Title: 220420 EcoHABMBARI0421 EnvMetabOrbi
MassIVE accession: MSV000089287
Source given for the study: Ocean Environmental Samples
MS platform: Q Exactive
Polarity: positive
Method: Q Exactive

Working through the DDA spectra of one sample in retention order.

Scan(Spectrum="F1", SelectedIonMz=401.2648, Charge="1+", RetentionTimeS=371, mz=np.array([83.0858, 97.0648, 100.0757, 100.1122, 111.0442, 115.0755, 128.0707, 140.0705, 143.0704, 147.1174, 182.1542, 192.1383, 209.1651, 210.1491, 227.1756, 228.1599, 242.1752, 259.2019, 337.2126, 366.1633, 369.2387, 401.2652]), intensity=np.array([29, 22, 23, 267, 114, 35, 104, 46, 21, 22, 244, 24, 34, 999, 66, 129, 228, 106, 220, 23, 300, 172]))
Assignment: Likely formula C20H36N2O6 ([M+H]+, ion C20H37N2O6+). Confidence 1.00.
Possible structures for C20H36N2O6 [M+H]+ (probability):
COC(=O)CCCCC(=O)NCCCCCCNC(=O)CCCCC(=O)OC, p=0.24
O=C(O)CCCCCC(=O)NCCCCCCNC(=O)CCCCCC(=O)O, p=0.03
something else, p=0.73
Assigned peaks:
401.2652 C20H37N2O6+ (precursor)
369.2387 C19H33N2O5+ (loss of CH4O)
337.2126 C18H29N2O4+ (loss of C2H8O2)
259.2019 C13H27N2O3+
242.1752 C13H24NO3+
228.1599 C12H22NO3+
227.1756 C12H23N2O2+
210.1491 C12H20NO2+
182.1542 C11H20NO+
140.0705 C7H10NO2+
128.0707 C6H10NO2+
111.0442 C6H7O2+
100.1122 C6H14N+

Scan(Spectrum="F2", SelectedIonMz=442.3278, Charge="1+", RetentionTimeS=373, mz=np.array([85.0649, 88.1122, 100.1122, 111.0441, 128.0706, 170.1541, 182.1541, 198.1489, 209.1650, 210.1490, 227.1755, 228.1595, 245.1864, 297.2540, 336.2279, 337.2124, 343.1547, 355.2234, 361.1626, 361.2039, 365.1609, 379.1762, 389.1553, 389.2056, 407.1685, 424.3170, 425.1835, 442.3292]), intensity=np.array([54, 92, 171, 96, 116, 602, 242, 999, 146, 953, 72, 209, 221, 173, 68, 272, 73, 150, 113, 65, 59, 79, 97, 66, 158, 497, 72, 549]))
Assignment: Likely formula C23H43N3O5 ([M+H]+, ion C23H44N3O5+). Confidence 0.95.
Assigned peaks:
442.3292 C23H44N3O5+ (precursor)
424.3170 C23H42N3O4+ (loss of H2O)
355.2234 C18H31N2O5+ (loss of C5H13N)
297.2540 C17H33N2O2+
245.1864 C12H25N2O3+
228.1595 C12H22NO3+
227.1755 C12H23N2O2+
210.1490 C12H20NO2+
209.1650 C12H21N2O+
198.1489 C11H20NO2+
182.1541 C11H20NO+
170.1541 C10H20NO+
128.0706 C6H10NO2+
111.0441 C6H7O2+
100.1122 C6H14N+
88.1122 C5H14N+
85.0649 C5H9O+

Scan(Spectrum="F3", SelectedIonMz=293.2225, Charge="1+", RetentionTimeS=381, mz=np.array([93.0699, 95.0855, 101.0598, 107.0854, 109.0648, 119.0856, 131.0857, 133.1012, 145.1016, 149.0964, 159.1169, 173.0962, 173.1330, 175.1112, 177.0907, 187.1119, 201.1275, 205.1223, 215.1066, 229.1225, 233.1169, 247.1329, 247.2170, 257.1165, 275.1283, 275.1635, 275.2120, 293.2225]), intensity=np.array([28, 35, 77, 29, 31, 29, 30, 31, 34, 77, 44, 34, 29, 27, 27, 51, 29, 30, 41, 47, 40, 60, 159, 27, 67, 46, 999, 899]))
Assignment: The ion is C17H29N2O2+. Confidence 1.00.
Assigned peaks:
293.2225 C17H29N2O2+ (precursor)
275.2120 C17H27N2O+ (loss of H2O)
247.2170 C16H27N2+ (loss of CH2O2)
159.1169 C12H15+
149.0964 C10H13O+
101.0598 C5H9O2+

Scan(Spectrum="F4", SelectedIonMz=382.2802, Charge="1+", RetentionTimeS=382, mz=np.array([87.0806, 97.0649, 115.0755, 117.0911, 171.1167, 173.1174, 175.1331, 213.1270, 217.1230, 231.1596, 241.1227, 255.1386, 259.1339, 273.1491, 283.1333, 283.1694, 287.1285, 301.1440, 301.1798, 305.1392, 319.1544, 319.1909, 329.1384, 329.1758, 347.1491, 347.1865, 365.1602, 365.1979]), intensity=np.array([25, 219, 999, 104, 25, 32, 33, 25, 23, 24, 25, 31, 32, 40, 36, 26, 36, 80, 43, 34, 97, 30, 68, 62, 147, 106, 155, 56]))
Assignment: Likely formula C18H36O7 ([M+NH4]+, ion C18H40NO7+). Confidence 0.98.
Assigned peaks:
117.0911 C6H13O2+
115.0755 C6H11O2+
97.0649 C6H9O+

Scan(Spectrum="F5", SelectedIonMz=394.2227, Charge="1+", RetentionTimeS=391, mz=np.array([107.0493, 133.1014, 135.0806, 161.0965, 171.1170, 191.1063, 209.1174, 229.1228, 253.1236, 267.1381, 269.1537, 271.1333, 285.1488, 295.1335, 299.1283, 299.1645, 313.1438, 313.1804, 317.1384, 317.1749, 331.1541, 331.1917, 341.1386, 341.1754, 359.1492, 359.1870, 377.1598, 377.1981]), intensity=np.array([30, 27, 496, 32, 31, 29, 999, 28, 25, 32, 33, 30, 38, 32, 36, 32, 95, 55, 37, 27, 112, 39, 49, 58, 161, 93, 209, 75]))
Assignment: [M+NH4]+ of C21H28O6: Bisphenol A bis(2,3-dihydroxypropyl) ether, CC(C)(c1ccc(OCC(O)CO)cc1)c1ccc(OCC(O)CO)cc1, or an isomer much like it. Confidence 0.90.
Possible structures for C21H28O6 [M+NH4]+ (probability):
Bisphenol A bis(2,3-dihydroxypropyl) ether, CC(C)(c1ccc(OCC(O)CO)cc1)c1ccc(OCC(O)CO)cc1, p=0.45
something else, p=0.55
Assigned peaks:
341.1754 C21H25O4+ (loss of 2 H2O + NH3)
331.1541 C19H23O5+ (loss of C2H9NO)
313.1804 C20H25O3+ (loss of CH7NO3)
313.1438 C19H21O4+ (loss of C2H11NO2)
209.1174 C12H17O3+
135.0806 C9H11O+

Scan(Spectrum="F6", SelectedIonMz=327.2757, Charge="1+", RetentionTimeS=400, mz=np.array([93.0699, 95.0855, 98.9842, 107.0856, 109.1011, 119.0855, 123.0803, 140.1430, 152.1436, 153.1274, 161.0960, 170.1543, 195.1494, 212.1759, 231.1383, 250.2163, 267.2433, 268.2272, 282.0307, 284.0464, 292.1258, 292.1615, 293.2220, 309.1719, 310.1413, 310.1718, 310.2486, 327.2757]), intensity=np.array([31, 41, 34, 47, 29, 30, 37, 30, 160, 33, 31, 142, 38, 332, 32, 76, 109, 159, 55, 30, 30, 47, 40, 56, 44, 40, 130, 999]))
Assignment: Likely formula C17H34N4O2 ([M+H]+, ion C17H35N4O2+). Confidence 0.91.
Assigned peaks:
327.2757 C17H35N4O2+ (precursor)
310.2486 C17H32N3O2+ (loss of NH3)
268.2272 C16H30NO2+ (loss of CH5N3)
267.2433 C16H31N2O+ (loss of CH4N2O)
250.2163 C16H28NO+ (loss of CH7N3O)
212.1759 C11H22N3O+
195.1494 C11H19N2O+
170.1543 C10H20NO+
161.0960 C11H13O+
153.1274 C10H17O+
152.1436 C10H18N+
140.1430 C9H18N+
123.0803 C8H11O+
119.0855 C9H11+
109.1011 C8H13+
107.0856 C8H11+
95.0855 C7H11+
93.0699 C7H9+

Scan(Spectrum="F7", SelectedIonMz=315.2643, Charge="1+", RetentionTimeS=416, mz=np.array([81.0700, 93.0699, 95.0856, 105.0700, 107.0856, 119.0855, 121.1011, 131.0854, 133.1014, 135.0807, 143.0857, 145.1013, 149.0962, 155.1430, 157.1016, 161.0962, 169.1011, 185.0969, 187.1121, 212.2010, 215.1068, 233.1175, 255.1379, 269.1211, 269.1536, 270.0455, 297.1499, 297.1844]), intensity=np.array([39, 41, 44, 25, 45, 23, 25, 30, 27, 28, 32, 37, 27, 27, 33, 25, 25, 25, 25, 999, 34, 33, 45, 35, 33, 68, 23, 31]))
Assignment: The ion is C17H35N2O3+. Confidence 0.99.
Possible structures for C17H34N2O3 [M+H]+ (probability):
2-[3-(decanoylamino)propyl-dimethylazaniumyl]acetate, CCCCCCCCCC(=O)NCCC[N+](C)(C)CC(=O)[O-], p=0.49
something else, p=0.51
Assigned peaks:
212.2010 C13H26NO+
107.0856 C8H11+
95.0856 C7H11+
93.0699 C7H9+

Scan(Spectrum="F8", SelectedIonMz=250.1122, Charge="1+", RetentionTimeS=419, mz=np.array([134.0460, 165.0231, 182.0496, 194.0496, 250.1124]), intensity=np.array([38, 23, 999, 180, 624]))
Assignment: The ion is C11H16N5S+. Confidence 1.00.
Assigned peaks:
250.1124 C11H16N5S+ (precursor)
194.0496 C7H8N5S+ (loss of C4H8)
182.0496 C6H8N5S+ (loss of C5H8)
